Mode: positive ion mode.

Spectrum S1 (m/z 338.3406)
+, <8%: 83.0848 [C6H11+]; 95.0845 [C7H11+]; 97.0999 [C7H13+]; 111.1165 [C8H15+]; 128.1048; 135.1154 [C10H15+]; 303.3007; 322.3150
++, 8-33%: 321.3130 [C22H41O+ loss of NH3]
+++, >33%: 338.3404 [C22H44NO+ (precursor)]
ID: Likely formula C22H43NO ([M+H]+, ion C22H44NO+). Likely class: Fatty Acyls. RT = 11.5 min

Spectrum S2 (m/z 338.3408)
+, <8%: 83.0847 [C6H11+]; 95.0841 [C7H11+]; 97.1008 [C7H13+]; 111.1162 [C8H15+]; 121.1009 [C9H13+]; 149.1315 [C11H17+]; 303.3045 [C22H39+ loss of H2O + NH3]; 322.3180
++, 8-33%: 321.3150 [C22H41O+ loss of NH3]
+++, >33%: 338.3411 [C22H44NO+ (precursor)]
ID: Likely formula C22H43NO ([M+H]+, ion C22H44NO+). Likely class: Fatty Acyls. RT = 11.5 min

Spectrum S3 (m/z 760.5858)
+, <8%: 86.0952; 124.9982; 185.0760; 339.2795; 342.7885; 678.3680
++, 8-33%: 758.5638; 760.5861 [C42H83NO8P+ (precursor)]
+++, >33%: 184.0726 [C5H15NO4P+]
ID: PC 34:1, C42H82NO8P, [M+H]+; phosphatidylcholine by its class-specific fragments. RT = 11.6 min

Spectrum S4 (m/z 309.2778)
++, 8-33%: 81.0676; 95.0855 [C7H11+]; 111.1166 [C8H15+]; 147.1161 [C11H15+]; 149.1319 [C11H17+]; 163.1488 [C12H19+]; 179.1782 [C13H23+]
+++, >33%: 245.2265 [C18H29+ loss of C2H8O2]; 263.2377 [C18H31O+ loss of C2H6O]; 309.2773 [C20H37O2+ (precursor)]
ID: Likely formula C20H36O2 ([M+H]+, ion C20H37O2+). Likely class: Fatty Acyls. RT = 11.7 min

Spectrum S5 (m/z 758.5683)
+, <8%: 101.0715; 184.0278; 185.0767; 186.0754
+++, >33%: 184.0727 [C5H15NO4P+]; 756.5626; 758.5648 [C42H81NO8P+ (precursor)]
ID: phosphatidylcholine; PC 34:2; C42H80NO8P; [M+H]+. RT = 11.9 min

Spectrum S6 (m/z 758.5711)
+, <8%: 124.9998; 185.0761; 756.5573
++, 8-33%: 758.5684 [C42H81NO8P+ (precursor)]
+++, >33%: 184.0732 [C5H15NO4P+]
ID: Lipid: PC 34:2 (C42H80NO8P, [M+H]+). RT = 11.9 min

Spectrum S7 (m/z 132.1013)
++, 8-33%: 88.0033; 91.9636; 106.0155; 111.0169; 115.9618; 120.0189
+++, >33%: 86.0951 [C5H12N+ loss of CH2O2]; 132.1002 [C6H14NO2+ (precursor)]
ID: Likely formula C6H13NO2 ([M+H]+, ion C6H14NO2+). Likely class: Carboxylic acids and derivatives. RT = 12.1 min.
Chance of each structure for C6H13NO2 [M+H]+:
- Leucine, CC(C)CC(N)C(=O)O, p=8%
- Isoleucine, CCC(C)C(N)C(=O)O, p=4%
- not listed, p=88%

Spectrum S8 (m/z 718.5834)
++, 8-33%: 284.2947 [C18H38NO+]; 306.2781 [C20H36NO+]; 539.5233; 551.3260; 554.5126 [C34H68NO4+]; 663.4510; 718.5772
+++, >33%: 538.5192 [C34H68NO3+]; 556.5296 [C34H70NO4+]; 557.5330
ID: [M+H]+ of HexCer 34:0;O3, C40H79NO9. RT = 12.1 min

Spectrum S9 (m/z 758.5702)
+, <8%: 101.0720; 313.2697; 503.6729; 727.0201; 755.6040; 756.4768
++, 8-33%: 124.9994 [C2H6O4P+]; 185.0776; 758.5696 [C42H81NO8P+ (precursor)]
+++, >33%: 184.0728 [C5H15NO4P+]
ID: Lipid: PC 34:2 (C42H80NO8P, [M+H]+). RT = 12.2 min

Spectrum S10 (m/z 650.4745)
+, <8%: 81.0690 [C6H9+]; 111.1174 [C8H15+]; 254.2492 [C16H32NO+]; 511.4638; 647.4340; 647.5324; 648.4141
++, 8-33%: 510.4606; 650.4707 [C34H69NO8P+ (precursor)]
+++, >33%: 509.4571 [C32H61O4+]
ID: Level 3: PE 29:0 | C34H68NO8P | [M+H]+. RT = 12.2 min

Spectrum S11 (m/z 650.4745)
+, <8%: 211.2035; 299.2575; 511.4656; 646.9183; 647.4395; 647.5280; 648.4401
++, 8-33%: 510.4588; 650.4691 [C34H69NO8P+ (precursor)]
+++, >33%: 509.4569 [C32H61O4+]
ID: Fragments are those of a phosphatidylethanolamine. Mass fits PE 29:0, C34H68NO8P, as [M+H]+. RT = 12.3 min

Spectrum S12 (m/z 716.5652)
++, 8-33%: 252.2694 [C17H34N+]; 307.2780; 518.4996; 519.4967; 537.5097
+++, >33%: 264.2663 [C18H34N+]; 282.2777 [C18H36NO+]; 306.2754; 536.5003 [C34H66NO3+]; 698.5644
ID: Likely formula C40H77NO9 ([M+H]+, ion C40H78NO9+). Likely class: Sphingolipids. RT = 12.4 min

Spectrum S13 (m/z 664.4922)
+, <8%: 551.3254
++, 8-33%: 99.0796 [C6H11O+]; 157.1197; 268.2597; 495.2664; 525.4646; 607.3926; 664.4929 [C35H71NO8P+ (precursor)]
+++, >33%: 523.4705 [C33H63O4+]; 524.4741
ID: [M+H]+ of PE 30:0, C35H70NO8P (rule-based lipid annotation). RT = 12.6 min

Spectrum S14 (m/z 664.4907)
+, <8%: 157.1238; 250.2546; 268.2646 [C17H34NO+]; 495.2585; 525.4769; 551.3274; 646.6576
++, 8-33%: 524.4745
+++, >33%: 523.4711 [C33H63O4+]; 664.4868 [C35H71NO8P+ (precursor)]
ID: Fragments are those of a phosphatidylethanolamine. Mass fits PE 30:0, C35H70NO8P, as [M+H]+. RT = 12.6 min

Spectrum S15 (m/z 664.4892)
+, <8%: 157.1234; 250.2532 [C17H32N+]; 268.2632 [C17H34NO+]; 299.2565; 495.2673; 525.4813; 646.6622
++, 8-33%: 664.4879 [C35H71NO8P+ (precursor)]
+++, >33%: 523.4722 [C33H63O4+]; 524.4724
ID: [M+H]+ of PE 30:0, C35H70NO8P (rule-based lipid annotation). RT = 12.6 min

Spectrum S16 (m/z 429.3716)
+, <8%: 149.0955 [C10H13O+]; 163.1095; 177.0903 [C11H13O2+]; 179.1060 [C11H15O2+]; 191.1055 [C12H15O2+]; 205.1204 [C13H17O2+]; 219.1378 [C14H19O2+]; 427.3007
+++, >33%: 165.0898 [C10H13O2+]; 429.3718 [C29H49O2+ (precursor)]
ID: Ion formula C29H49O2+; adduct and structure open. Likely class: Prenol lipids. RT = 12.8 min.
Chance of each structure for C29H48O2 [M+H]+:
- Cc1c(C)c2c(c(C)c1O)CCC(C)(C=CCC(C)CCCC(C)CCCC(C)C)O2, p=26%
- not listed, p=74%

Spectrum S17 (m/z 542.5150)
+, <8%: 240.2675 [C16H34N+]; 253.2737; 294.2839; 540.5320
++, 8-33%: 252.2678 [C17H34N+]; 270.2801 [C17H36NO+]; 506.4950 [C33H64NO2+ loss of 2 H2O]; 525.5067
+++, >33%: 524.5030 [C33H66NO3+ loss of H2O]; 542.5134 [C33H68NO4+ (precursor)]
ID: Likely formula C33H67NO4 ([M+H]+, ion C33H68NO4+). Likely class: Sphingolipids. RT = 12.8 min

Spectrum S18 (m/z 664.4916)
++, 8-33%: 250.2529 [C17H32N+]; 421.2653; 495.2638; 524.4679 [C32H62NO4+]; 525.4719; 558.4384; 576.4568; 645.4731
+++, >33%: 523.4731 [C33H63O4+]; 664.4946 [C35H71NO8P+ (precursor)]
ID: PE 30:0, C35H70NO8P, [M+H]+; phosphatidylethanolamine by its class-specific fragments. RT = 12.9 min

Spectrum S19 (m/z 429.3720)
+, <8%: 149.0958 [C10H13O+]; 163.1111 [C11H15O+]; 166.0944; 175.1124 [C12H15O+]; 177.0900 [C11H13O2+]; 191.1036; 205.1218 [C13H17O2+]; 219.1360 [C14H19O2+]
+++, >33%: 165.0903 [C10H13O2+]; 429.3723 [C29H49O2+ (precursor)]
ID: Ion formula C29H49O2+; adduct and structure open. Likely class: Prenol lipids. RT = 13.0 min

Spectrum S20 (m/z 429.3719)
+, <8%: 174.1376; 219.1381 [C14H19O2+]; 220.1415; 261.1850 [C17H25O2+]
++, 8-33%: 177.0917 [C11H13O2+]; 191.1027; 205.1204 [C13H17O2+]; 427.3023
+++, >33%: 165.0908 [C10H13O2+]; 429.3729 [C29H49O2+ (precursor)]
ID: Ion formula C29H49O2+; adduct and structure open. RT = 13.1 min

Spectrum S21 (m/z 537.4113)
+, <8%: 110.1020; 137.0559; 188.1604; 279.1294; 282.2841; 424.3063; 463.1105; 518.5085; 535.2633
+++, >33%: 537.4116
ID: Not annotated. RT = 13.2 min

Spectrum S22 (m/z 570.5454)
+, <8%: 535.5343; 550.5162; 567.5686
++, 8-33%: 266.2853 [C18H36N+]; 284.2915; 285.2945; 534.5215 [C35H68NO2+ loss of 2 H2O]; 553.5437
+++, >33%: 552.5336 [C35H70NO3+ loss of H2O]; 570.5457 [C35H72NO4+ (precursor)]
ID: [M+H]+ of Cer 35:0;O3, C35H71NO4. RT = 13.6 min

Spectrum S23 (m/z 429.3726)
+, <8%: 164.0840; 166.0955; 173.0965 [C12H13O+]; 177.1657; 427.2587; 427.3501
++, 8-33%: 191.1064 [C12H15O2+]
+++, >33%: 165.0899 [C10H13O2+]; 427.3007; 429.3728 [C29H49O2+ (precursor)]
ID: Ion formula C29H49O2+; adduct and structure open. RT = 13.6 min

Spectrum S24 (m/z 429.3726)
+, <8%: 163.1127 [C11H15O+]
++, 8-33%: 149.0956 [C10H13O+]; 164.0810; 166.0950; 177.0898 [C11H13O2+]; 191.1059 [C12H15O2+]; 205.1209 [C13H17O2+]
+++, >33%: 165.0901 [C10H13O2+]; 427.3023; 429.3716 [C29H49O2+ (precursor)]
ID: Ion formula C29H49O2+; adduct and structure open. RT = 13.6 min

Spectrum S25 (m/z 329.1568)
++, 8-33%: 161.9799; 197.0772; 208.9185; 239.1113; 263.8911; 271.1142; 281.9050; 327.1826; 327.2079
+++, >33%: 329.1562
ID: Unknown. RT = 13.7 min

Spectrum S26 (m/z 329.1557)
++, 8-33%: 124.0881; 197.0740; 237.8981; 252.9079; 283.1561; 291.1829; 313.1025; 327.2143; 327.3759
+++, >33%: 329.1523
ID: Not annotated. RT = 13.8 min

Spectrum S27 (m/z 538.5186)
+, <8%: 87.0422; 283.2788; 502.4920; 522.5101
++, 8-33%: 252.2664 [C17H34N+]; 265.2703; 282.2773 [C18H36NO+]; 521.5145
+++, >33%: 264.2671 [C18H34N+]; 520.5075 [C34H66NO2+ loss of H2O]
ID: Head-group and chain ions give ceramide: Cer 18:1;O2/16:0, C34H67NO3, [M+H]+. RT = 13.9 min

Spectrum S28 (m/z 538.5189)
+, <8%: 252.2729; 283.2773; 502.4969 [C34H64NO+ loss of 2 H2O]; 522.5167; 538.5242 [C34H68NO3+ (precursor)]
++, 8-33%: 265.2693; 282.2800 [C18H36NO+]; 521.5108
+++, >33%: 264.2679 [C18H34N+]; 520.5068 [C34H66NO2+ loss of H2O]
ID: Level 3: Cer 18:1;O2/16:0 | C34H67NO3 | [M+H]+. RT = 13.9 min

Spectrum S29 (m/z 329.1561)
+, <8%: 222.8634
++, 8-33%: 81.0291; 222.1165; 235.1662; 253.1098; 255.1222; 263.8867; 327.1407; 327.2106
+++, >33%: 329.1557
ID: No annotation. RT = 14.3 min

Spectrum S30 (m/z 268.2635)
++, 8-33%: 80.9455; 83.0840 [C6H11+]; 87.0504; 97.1008 [C7H13+]; 179.1602; 187.0483; 209.2280; 224.2460; 226.2538 [C15H32N+ loss of C2H2O]
+++, >33%: 268.2625 [C17H34NO+ (precursor)]
ID: Ion formula C17H34NO+; adduct and structure open. RT = 14.5 min

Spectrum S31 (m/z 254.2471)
+, <8%: 97.0979; 119.0849 [C9H11+]; 125.1323 [C9H17+]; 126.1335; 139.1459; 194.2000
++, 8-33%: 83.0874; 195.0978
+++, >33%: 212.2383 [C14H30N+ loss of C2H2O]; 254.2458 [C16H32NO+ (precursor)]
ID: Likely formula C16H31NO ([M+H]+, ion C16H32NO+). RT = 14.6 min

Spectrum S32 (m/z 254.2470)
+, <8%: 82.9404; 83.0856 [C6H11+]; 99.9288; 100.1125 [C6H14N+]; 123.1160 [C9H15+]; 196.8616
++, 8-33%: 97.1017 [C7H13+]; 184.8858; 212.2362 [C14H30N+ loss of C2H2O]
+++, >33%: 254.2482 [C16H32NO+ (precursor)]
ID: Likely formula C16H31NO ([M+H]+, ion C16H32NO+). RT = 14.6 min

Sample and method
Instrument: maXis
Preparation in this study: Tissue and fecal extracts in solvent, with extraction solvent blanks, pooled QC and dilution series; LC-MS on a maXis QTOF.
This injection: run type: pooled QC
Study: CalTech murine model autism study
